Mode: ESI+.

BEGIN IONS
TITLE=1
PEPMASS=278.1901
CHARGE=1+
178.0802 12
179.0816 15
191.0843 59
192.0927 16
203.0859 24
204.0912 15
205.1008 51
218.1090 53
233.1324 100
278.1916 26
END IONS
The ion is C20H24N+. RT = 4.7 min.
Fragment ions: 278.1916 C20H24N+ (precursor); 233.1324 C18H17+; 218.1090 C17H14+•; 205.1008 C16H13+; 192.0927 C15H12+•

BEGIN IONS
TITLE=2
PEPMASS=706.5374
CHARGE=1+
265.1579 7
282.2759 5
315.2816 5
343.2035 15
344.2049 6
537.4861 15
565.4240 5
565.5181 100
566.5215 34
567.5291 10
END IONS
Lipid: PE 33:0 (C38H76NO8P, [M+H]+). RT = 9.4 min.
Fragment ions: 565.5181 C36H69O4+; 565.4240 C30H62O7P+; 537.4861 C34H65O4+; 343.2035 C18H32O4P+; 265.1579 C19H21O+

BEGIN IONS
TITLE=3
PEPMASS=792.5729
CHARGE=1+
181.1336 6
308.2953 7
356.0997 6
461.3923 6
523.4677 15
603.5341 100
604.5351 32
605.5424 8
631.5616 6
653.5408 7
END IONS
Level 3: PG 36:2 | C42H79O10P | [M+NH4]+. RT = 9.5 min.
Fragment ions: 603.5341 C39H71O4+; 308.2953 C20H38NO+

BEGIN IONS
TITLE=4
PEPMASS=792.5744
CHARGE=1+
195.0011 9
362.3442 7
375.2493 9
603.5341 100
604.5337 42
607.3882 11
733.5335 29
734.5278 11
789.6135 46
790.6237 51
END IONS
Fragments are those of a phosphatidylglycerol (or its isomer BMP). Mass fits PG 36:2, C42H79O10P, as [M+NH4]+. Only the total of carbons and double bonds is known. RT = 10.8 min.
Fragment ions: 733.5335 C40H78O9P+; 603.5341 C39H71O4+

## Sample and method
Instrument: maXis
Method: C18 reversed phase, ESI, maXis Q-TOF
Run type: blank
Dataset: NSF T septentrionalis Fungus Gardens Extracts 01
